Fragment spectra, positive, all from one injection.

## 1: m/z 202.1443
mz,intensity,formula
60.045,5,C2H6NO+
109.065,6,C7H9O+ loss of C3H11NO2
128.144,6,C8H18N+ loss of C2H2O3
138.128,6,C9H16N+ loss of CH2O2 + H2O
156.138,100,C9H18NO+ loss of CH2O2
157.142,11,
166.123,5,C10H16NO+ loss of 2 H2O
169.086,6,
184.134,7,C10H18NO2+ loss of H2O
202.144,11,C10H20NO3+ precursor
What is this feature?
The ion is C10H20NO3+. Retention time: 117 s.

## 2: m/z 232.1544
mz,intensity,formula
69.070,4,C5H9+
72.081,100,C4H10N+
84.081,9,C5H10N+
86.097,70,C5H12N+
87.100,8,
164.930,6,
186.969,7,
199.097,6,
208.956,6,
212.187,5,
Annotation?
The ion is C11H22NO4+. Retention time: 52 s.

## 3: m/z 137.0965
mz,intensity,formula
55.018,82,C3H3O+ loss of C6H10
67.055,38,C5H7+ loss of C4H6O
81.070,20,C6H9+ loss of C3H4O
91.054,64,C7H7+ loss of C2H6O
93.070,47,C7H9+ loss of C2H4O
95.086,20,C7H11+ loss of C2H2O
114.971,19,
119.086,45,C9H11+ loss of H2O
128.951,23,
137.096,100,C9H13O+ precursor
Identity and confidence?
The ion is C9H13O+. May be an in-source fragment. Retention time: 65 s.

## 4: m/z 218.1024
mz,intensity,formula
71.049,16,C4H7O+
84.045,29,C4H6NO+
102.055,19,C4H8NO2+
130.050,100,C5H8NO3+ loss of C4H8O2
148.061,47,C5H10NO4+ loss of C4H6O
154.942,12,
172.944,10,
172.953,42,
185.081,37,
190.963,13,
Which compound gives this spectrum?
Ion C9H16NO5+, likely [M+H]+ of C9H15NO5; structure open. Likely class: Carboxylic acids and derivatives. Retention time: 47 s.
Chance of each structure for C9H15NO5 [M+H]+: 2-(butanoylamino)pentanedioic acid, CCCC(=O)NC(CCC(=O)O)C(=O)O (0.26) | other (0.74)

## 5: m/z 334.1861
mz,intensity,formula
154.123,13,C9H16NO+
166.123,38,C10H16NO+
196.134,9,C11H18NO2+
250.143,9,C14H20NO3+ loss of CH8O4
262.144,14,C15H20NO3+ loss of H8O4
280.154,8,C15H22NO4+ loss of 3 H2O
298.165,15,C15H24NO5+ loss of 2 H2O
316.176,100,C15H26NO6+ loss of H2O
317.179,21,
334.186,75,C15H28NO7+ precursor
Identity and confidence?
Ion C15H28NO7+, likely [M+H]+ of C15H27NO7; structure open. Retention time: 73 s.

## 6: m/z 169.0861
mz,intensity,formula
81.070,53,C6H9+ loss of C3H4O3
95.086,38,C7H11+ loss of C2H2O3
107.086,32,C8H11+ loss of CH2O3
109.065,100,C7H9O+ loss of C2H4O2
111.044,30,C6H7O2+ loss of C3H6O
123.081,67,C8H11O+ loss of CH2O2
125.060,60,C7H9O2+ loss of C2H4O
128.020,33,
146.030,33,
151.076,50,C9H11O2+ loss of H2O
What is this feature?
C9H13O3+ fits the precursor and fragments; [M+H]+ of C9H12O3. Structure not assigned. Retention time: 72 s.

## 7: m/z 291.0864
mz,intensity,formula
123.044,48,C7H7O2+
124.048,4,
139.039,100,C7H7O3+
140.043,8,
147.044,17,C9H7O2+
161.060,3,C10H9O2+
165.055,15,C9H9O3+
207.066,9,C11H11O4+ loss of C4H4O2
291.086,4,C15H15O6+ precursor
Identity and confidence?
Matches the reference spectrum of epicatechin. Formula C15H14O6, ion [M+H]+, structure Oc1cc(O)c2c(c1)OC(c1ccc(O)c(O)c1)C(O)C2. Alternative with the same formula: 3`,4,4`,5,7-Pentahydroxyflavan (Oc1cc(O)c2c(c1)OC(c1ccc(O)c(O)c1)CC2O). Retention time: 120 s.

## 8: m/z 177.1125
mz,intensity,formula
95.086,8,C7H11+ loss of CH6O4
97.065,100,C6H9O+ loss of C2H8O3
98.068,8,
123.081,10,C8H11O+ loss of 3 H2O
128.951,19,
135.946,7,
141.091,83,C8H13O2+ loss of 2 H2O
142.094,7,
146.962,9,
172.953,12,
Annotation?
Ion C8H17O4+, likely [M+H]+ of C8H16O4; structure open. Retention time: 43 s.
Chance of each structure for C8H16O4 [M+H]+: CC(O)C1(O)CCC(O)OC1C (in silico) (0.18) | 2,3-Dihydropyrenophorolic acid, CC(O)CCC(O)CCC(=O)O (0.04) | other (0.78)

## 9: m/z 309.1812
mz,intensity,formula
70.066,5,C4H8N+
84.081,34,C5H10N+
85.065,4,C5H9O+
86.096,7,C5H12N+
96.044,10,C5H6NO+
102.091,7,C5H12NO+
130.087,29,C6H12NO2+
164.921,7,
254.870,4,
309.181,100,C16H25N2O4+ precursor
What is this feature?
The ion is C16H25N2O4+. Retention time: 110 s.

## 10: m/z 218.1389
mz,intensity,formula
99.044,31,C5H7O2+
123.081,8,C8H11O+ loss of C2H9NO3
127.076,7,C7H11O2+ loss of C3H9NO2
137.096,8,C9H13O+ loss of CH7NO3
141.091,5,C8H13O2+ loss of C2H7NO2
155.107,13,C9H15O2+ loss of CH5NO2
165.091,27,C10H13O2+ loss of 2 H2O + NH3
166.094,4,
183.102,100,C10H15O3+ loss of H2O + NH3
184.105,13,
Which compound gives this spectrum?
Ion C10H20NO4+, likely [M+NH4]+ of C10H16O4; structure open. Retention time: 109 s.
Chance of each structure for C10H16O4 [M+NH4]+: 6,9-dioxo-decanoic acid, CC(=O)CCC(=O)CCCCC(=O)O (0.18) | other (0.82)

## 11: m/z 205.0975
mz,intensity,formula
118.065,7,C8H8N+ loss of C3H5NO2
132.081,4,C9H10N+ loss of C2H3NO2
144.081,11,C10H10N+ loss of CH3NO2
146.060,74,C9H8NO+ loss of C2H5NO
147.064,8,
159.092,8,C10H11N2+ loss of CH2O2
170.060,3,C11H8NO+ loss of H2O + NH3
188.071,100,C11H10NO2+ loss of NH3
189.074,13,
Which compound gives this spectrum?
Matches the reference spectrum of Tryptophan. Formula C11H12N2O2, ion [M+H]+, structure NC(Cc1c[nH]c2ccccc12)C(=O)O. Could also be O=C(O)CNCc1c[nH]c2ccccc12. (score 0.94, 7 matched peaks). Retention time: 60 s.

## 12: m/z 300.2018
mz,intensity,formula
89.060,100,C4H9O2+ from *CCOCCO
90.063,5,
133.086,66,C6H13O3+ from *CCOCCOCCO
134.090,4,
177.112,15,
283.175,42,C12H27O7+ loss of NH3
284.179,7,
Which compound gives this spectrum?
[M+NH4]+ of C12H26O7: Hexaethylene glycol, OCCOCCOCCOCCOCCOCCO. Retention time: 112 s.
Chance of each structure for C12H26O7 [M+NH4]+: Hexaethylene glycol, OCCOCCOCCOCCOCCOCCO (0.93) | other (0.07)

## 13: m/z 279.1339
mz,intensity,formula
70.066,23,C4H8N+
84.081,13,C5H10N+
116.071,100,C5H10NO2+
119.050,8,C8H7O+
120.081,9,C8H10N+
136.076,79,C8H10NO+
137.079,12,
149.024,13,C8H5O3+
216.102,6,
279.133,33,C14H19N2O4+ precursor
Which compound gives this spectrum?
Formula C14H18N2O4, ion [M+H]+. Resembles tyrosyl-proline (NC(Cc1ccc(O)cc1)C(=O)N1CCCC1C(=O)O) but not peak for peak; possibly an isomer. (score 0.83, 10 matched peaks). Retention time: 39 s.

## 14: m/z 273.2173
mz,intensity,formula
84.081,46,C5H10N+
86.097,100,C5H12N+
87.100,7,
98.097,12,C6H12N+
103.123,11,C5H15N2+
142.087,41,C7H12NO2+
143.090,3,
159.113,10,C7H15N2O2+
255.207,3,
273.217,23,C14H29N2O3+ precursor
What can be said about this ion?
Ion C14H29N2O3+, likely [M+H]+ of C14H28N2O3; structure open. Retention time: 69 s.

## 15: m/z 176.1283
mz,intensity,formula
81.070,5,C6H9+ loss of C2H9NO3
97.065,73,C6H9O+ loss of C2H9NO2
98.068,5,
106.992,5,
123.081,7,C8H11O+ loss of 2 H2O + NH3
125.003,9,
128.951,13,
141.091,100,C8H13O2+ loss of H2O + NH3
142.095,10,
146.962,5,
Annotation?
Ion C8H18NO3+, likely [M+NH4]+ of C8H14O3; structure open. Retention time: 69 s.
Chance of each structure for C8H14O3 [M+NH4]+: 5-ethyl-5-[(1R)-1-hydroxyethyl]oxolan-2-one, CCC1(C(C)O)CCC(=O)O1 (0.05) | 4-ethyl-5-oxohexanoic acid, CCC(CCC(=O)O)C(C)=O (0.05) | 6-(1-hydroxyethyl)-5-methyloxan-2-one, CC(O)C1OC(=O)CCC1C (0.04) | other (0.86)

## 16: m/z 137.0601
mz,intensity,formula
55.935,2,
81.070,2,C6H9+ loss of C2O2
91.054,8,C7H7+ loss of CH2O2
94.041,4,C6H6O+•
110.060,2,
113.964,3,
121.065,4,
122.036,15,C7H6O2+•
128.951,6,
137.060,100,C8H9O2+ precursor
Identity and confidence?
The ion is C8H9O2+. Retention time: 119 s.

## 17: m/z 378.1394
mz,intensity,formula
85.029,14,C4H5O2+
95.049,7,C6H7O+
123.044,19,C7H7O2+
140.047,45,C7H8O3+•
141.050,5,
155.070,70,C8H11O3+
156.074,9,
181.050,6,C9H9O4+
199.061,100,C9H11O5+
200.064,8,
Best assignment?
[M+NH4]+ of C15H20O10: Glucosyringic acid, COc1cc(C(=O)O)cc(OC)c1OC1OC(CO)C(O)C(O)C1O, or an isomer much like it. Retention time: 57 s.
Chance of each structure for C15H20O10 [M+NH4]+: Glucosyringic acid, COc1cc(C(=O)O)cc(OC)c1OC1OC(CO)C(O)C(O)C1O (0.40) | Benzoic acid + 1O, 2MeO, O-Hex, COc1cc(C(=O)OC2OC(CO)C(O)C(O)C2O)cc(OC)c1O (0.12) | other (0.48)

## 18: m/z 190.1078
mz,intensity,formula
81.070,15,C6H9+
105.963,15,
116.967,14,
127.076,21,C7H11O2+ loss of CH5NO2
128.020,19,
137.060,90,C8H9O2+ loss of 2 H2O + NH3
139.983,25,
155.071,62,C8H11O3+ loss of H2O + NH3
167.977,49,
173.081,100,C8H13O4+ loss of NH3
Which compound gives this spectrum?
Ion C8H16NO4+, likely [M+NH4]+ of C8H12O4; structure open. Retention time: 92 s.

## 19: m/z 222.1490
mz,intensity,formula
87.044,35,C4H7O2+
136.112,74,C9H14N+ loss of C4H6O2
137.116,7,
137.965,3,
141.959,4,
155.975,6,
156.983,4,
177.957,4,
200.973,8,
222.149,100,C13H20NO2+ precursor
Annotation?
The ion is C13H20NO2+. Retention time: 123 s.

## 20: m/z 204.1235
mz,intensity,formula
81.070,36,C6H9+
99.081,14,C6H11O+
109.065,42,C7H9O+ loss of C2H9NO3
123.081,25,C8H11O+ loss of CH7NO3
127.076,29,C7H11O2+ loss of C2H7NO2
141.091,100,C8H13O2+ loss of CH5NO2
151.076,15,C9H11O2+ loss of 2 H2O + NH3
169.086,79,C9H13O3+ loss of H2O + NH3
178.050,15,
187.097,38,C9H15O4+ loss of NH3
What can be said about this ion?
The ion is C9H18NO4+. Retention time: 49 s.

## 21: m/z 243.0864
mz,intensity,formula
137.060,14,C8H9O2+
140.047,66,C7H8O3+•
155.070,100,C8H11O3+ loss of C3H4O3
156.074,17,
165.055,18,C9H9O3+ loss of C2H6O3
181.050,57,C9H9O4+ loss of C2H6O2
193.050,26,C10H9O4+ loss of CH6O2
207.065,32,C11H11O4+ loss of 2 H2O
225.076,18,C11H13O5+ loss of H2O
243.087,20,C11H15O6+ precursor
Annotation?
Ion C11H15O6+, likely [M+H]+ of C11H14O6; structure open. Likely class: Organooxygen compounds. Retention time: 77 s.
Chance of each structure for C11H14O6 [M+H]+: 2,3-dihydroxy-1-(4-hydroxy-3,5-dimethoxyphenyl)propan-1-one, COc1cc(C(=O)C(O)CO)cc(OC)c1O (0.48) | methyl 2-hydroxy-2-(4-hydroxy-3,5-dimethoxyphenyl)acetate, COC(=O)C(O)c1cc(OC)c(O)c(OC)c1 (0.04) | other (0.48)

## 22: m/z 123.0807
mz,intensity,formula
56.965,16,
70.013,24,
79.018,100,C5H3O+ loss of C3H8
79.054,5,C6H7+ loss of C2H4O
81.014,4,
88.023,36,
95.049,5,C6H7O+ loss of C2H4
96.044,6,
100.024,6,
123.081,31,C8H11O+ precursor
Best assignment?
Ion C8H11O+, likely [M+H]+ of C8H10O; structure open. Retention time: 111 s.

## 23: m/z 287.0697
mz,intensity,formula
84.081,15,C5H10N+
98.060,25,C5H8NO+
138.038,65,C7H8NS+
156.048,8,C7H10NOS+
213.069,8,C9H13N2O2S+ loss of C2H2O3
229.064,20,C9H13N2O3S+ loss of C2H2O2
241.064,49,C10H13N2O3S+ loss of CH2O2
259.075,100,C10H15N2O4S+ loss of CO
260.078,8,
287.070,23,C11H15N2O5S+ precursor
Which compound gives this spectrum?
Ion C11H15N2O5S+, likely [M+H]+ of C11H14N2O5S; structure open. Retention time: 43 s.

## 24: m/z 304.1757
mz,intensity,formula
90.977,13,
97.029,9,C5H5O2+
154.123,27,C9H16NO+
166.123,36,C10H16NO+
232.134,8,C14H18NO2+ loss of H8O4
250.144,39,C14H20NO3+ loss of 3 H2O
268.154,23,C14H22NO4+ loss of 2 H2O
286.165,100,C14H24NO5+ loss of H2O
287.169,17,
304.176,80,C14H26NO6+ precursor
What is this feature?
Ion C14H26NO6+, likely [M+H]+ of C14H25NO6; structure open. Retention time: 93 s.
Chance of each structure for C14H25NO6 [M+H]+: O=C(O)CC1(CNCC2(O)OCC(O)C2O)CCCCC1 (in silico) (0.14) | CC(C)CC1CC(=O)N(CC2(O)OCC(O)C(O)C2O)C1 (0.03) | other (0.83)

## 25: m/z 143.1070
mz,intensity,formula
55.055,16,C4H7+ loss of C4H8O2
71.049,100,C4H7O+ loss of C4H8O
73.065,14,C4H9O+ loss of C4H6O
84.960,47,
85.065,51,C5H9O+ loss of C3H6O
97.101,24,C7H13+ loss of CH2O2
107.086,59,C8H11+ loss of 2 H2O
120.024,15,
125.096,41,C8H13O+ loss of H2O
143.107,16,C8H15O2+ precursor
Best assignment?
Ion C8H15O2+, likely [M+H]+ of C8H14O2; structure open. Retention time: 63 s.

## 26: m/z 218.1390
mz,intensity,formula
84.081,10,C5H10N+
109.101,15,C8H13+
125.060,9,C7H9O2+ loss of C3H11NO2
129.102,9,
154.123,96,C9H16NO+ loss of CH2O2 + H2O
154.942,11,
172.133,100,C9H18NO2+ loss of CH2O2
172.943,10,
172.953,25,
200.128,11,C10H18NO3+ loss of H2O
What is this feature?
The ion is C10H20NO4+. Retention time: 73 s.

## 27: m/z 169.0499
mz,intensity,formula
81.070,16,C6H9+ loss of C2O4
109.029,35,C6H5O2+ loss of C2H4O2
109.065,36,
111.044,22,C6H7O2+ loss of C2H2O2
123.081,13,
126.031,18,C6H6O3+•
141.055,100,C7H9O3+ loss of CO
142.058,8,
155.034,20,C7H7O4+ loss of CH2
169.050,59,C8H9O4+ precursor
What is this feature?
Ion C8H9O4+, likely [M+H]+ of C8H8O4; structure open. Retention time: 118 s.
Chance of each structure for C8H8O4 [M+H]+: 2,6-Dimethoxyquinone, COC1=CC(=O)C=C(OC)C1=O (0.25) | 2,5-Dimethoxy-1,4-benzoquinone, COC1=CC(=O)C(OC)=CC1=O (0.19) | 2,3-Dimethoxy-1,4-benzoquinone, COC1=C(OC)C(=O)C=CC1=O (0.07) | 4,5-dimethoxycyclohexa-3,5-diene-1,2-dione, COC1=CC(=O)C(=O)C=C1OC (0.04) | 3,5-dimethoxycyclohexa-3,5-diene-1,2-dione, COC1=CC(=O)C(=O)C(OC)=C1 (0.03) | other (0.42)

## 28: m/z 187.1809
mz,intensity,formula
55.935,11,
57.070,21,C4H9+
86.097,100,C5H12N+
128.107,39,C7H14NO+ loss of C3H9N
128.951,10,
142.123,21,C8H16NO+ loss of C2H7N
145.134,44,C7H17N2O+ loss of C3H6
163.940,17,
170.154,33,C10H20NO+ loss of NH3
187.181,50,C10H23N2O+ precursor
What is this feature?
Ion C10H23N2O+, likely [M+H]+ of C10H22N2O; structure open. Retention time: 42 s.

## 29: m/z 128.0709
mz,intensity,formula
55.055,15,C4H7+ loss of C2H3NO2
82.065,48,C5H8N+ loss of CH2O2
83.049,17,C5H7O+ loss of CH3NO
84.045,100,C4H6NO+ loss of C2H4O
84.081,27,C5H10N+ loss of CO2
86.993,18,
97.008,38,
100.024,46,
105.003,30,
128.071,63,C6H10NO2+ precursor
Best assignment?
The ion is C6H10NO2+. Retention time: 54 s.

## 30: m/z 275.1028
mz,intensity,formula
84.081,14,C5H10N+
116.034,16,C4H6NO3+
130.065,14,C9H8N+
159.092,90,C10H11N2+
184.076,35,C12H10NO+ loss of C2H5NO3
202.087,100,C12H12NO2+ loss of C2H3NO2
203.090,16,
230.056,17,
248.067,14,
258.076,12,C14H12NO4+ loss of NH3
What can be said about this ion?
Formula C14H14N2O4 ([M+H]+), rings plus double bonds: 9. No structure assigned. Retention time: 119 s.

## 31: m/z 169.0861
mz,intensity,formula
81.070,18,C6H9+ loss of C3H4O3
109.029,23,C6H5O2+ loss of C3H8O
109.065,100,C7H9O+ loss of C2H4O2
111.044,70,C6H7O2+ loss of C3H6O
123.081,53,C8H11O+ loss of CH2O2
128.020,12,
141.055,50,C7H9O3+ loss of C2H4
146.030,13,
151.076,31,C9H11O2+ loss of H2O
155.034,16,
What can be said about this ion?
The ion is C9H13O3+. Retention time: 112 s.

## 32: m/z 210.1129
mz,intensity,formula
69.070,7,C5H9+
96.044,77,C5H6NO+
105.034,50,C7H5O+
113.964,7,
148.112,7,C10H14N+ loss of CH2O3
149.060,100,C9H9O2+ loss of C2H7NO
150.063,9,
187.917,12,
193.930,17,
210.113,99,C11H16NO3+ precursor
Which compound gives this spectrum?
The ion is C11H16NO3+. Retention time: 79 s.
Chance of each structure for C11H15NO3 [M+H]+: N,N-bis(2-hydroxyethyl)benzamide, O=C(c1ccccc1)N(CCO)CCO (0.22) | other (0.78)

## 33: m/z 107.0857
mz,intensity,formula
65.039,8,C5H5+ loss of C3H6
67.055,7,C5H7+ loss of C3H4
79.054,96,C6H7+ loss of C2H4
80.058,9,
86.006,7,
91.054,100,C7H7+ loss of CH4
92.058,9,
97.008,11,
105.070,38,
107.086,90,C8H11+ precursor
What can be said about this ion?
The ion is C8H11+. Retention time: 54 s.

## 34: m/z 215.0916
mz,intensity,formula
75.044,16,C3H7O2+
111.081,14,C7H11O+
123.044,20,C7H7O2+ loss of C3H8O3
141.055,22,C7H9O3+ loss of C3H6O2
144.081,34,
155.070,100,C8H11O3+ loss of C2H4O2
169.076,14,
181.086,21,
183.066,61,C9H11O4+ loss of CH4O
199.097,41,
What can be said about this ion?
Ion C10H15O5+, likely [M+H]+ of C10H14O5; structure open. Retention time: 122 s.

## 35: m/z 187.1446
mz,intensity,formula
55.935,7,
57.070,13,
86.097,100,C5H12N+
103.123,7,C5H15N2+ loss of C4H4O2
128.107,54,C7H14NO+ loss of C2H5NO
142.032,9,
145.134,62,C7H17N2O+ loss of C2H2O
163.940,8,
170.154,20,
187.145,13,C9H19N2O2+ precursor
Annotation?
Formula C9H18N2O2, ion [M+H]+. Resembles N-(5-acetamidopentyl)acetamide (CC(=O)NCCCCCNC(C)=O) but not peak for peak; possibly an isomer. Retention time: 44 s.

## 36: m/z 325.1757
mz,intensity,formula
70.065,7,C4H8N+
84.081,38,C5H10N+
88.076,5,C4H10NO+
108.045,5,C6H6NO+
116.071,4,C5H10NO2+
126.055,8,C6H8NO2+
130.087,37,C6H12NO2+
200.128,9,C10H18NO3+
307.165,18,C16H23N2O4+ loss of H2O
325.176,100,C16H25N2O5+ precursor
What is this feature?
Ion formula probably C16H25N2O5+. Retention time: 41 s.

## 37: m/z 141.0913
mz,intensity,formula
55.018,7,C3H3O+ loss of C5H10O
56.943,8,
72.937,19,
90.948,10,
97.065,100,C6H9O+ loss of C2H4O
98.068,7,
113.964,58,
120.024,3,
131.975,10,
141.091,4,C8H13O2+ precursor
Annotation?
The ion is C8H13O2+. Retention time: 68 s.
Chance of each structure for C8H12O2 [M+H]+: ethenyl hex-2-enoate, C=COC(=O)C=CCCC (0.23) | 6-ethenoxyhex-1-en-3-one, C=COCCCC(=O)C=C (0.07) | CCCC=CC(=O)CC=O (in silico) (0.05) | 5-oxooct-6-enal, CC=CC(=O)CCCC=O (0.04) | ethenyl 4-methylpent-2-enoate, C=COC(=O)C=CC(C)C (0.04) | other (0.57)

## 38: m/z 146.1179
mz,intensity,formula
55.055,3,
83.086,4,
84.045,13,C4H6NO+ loss of C3H10O
84.081,5,C5H10N+ loss of C2H6O2
100.112,100,C6H14N+ loss of CH2O2
101.060,3,
101.116,7,
102.055,4,C4H8NO2+ loss of C3H8
130.050,4,
146.118,7,C7H16NO2+ precursor
Best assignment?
The ion is C7H16NO2+. Retention time: 44 s.

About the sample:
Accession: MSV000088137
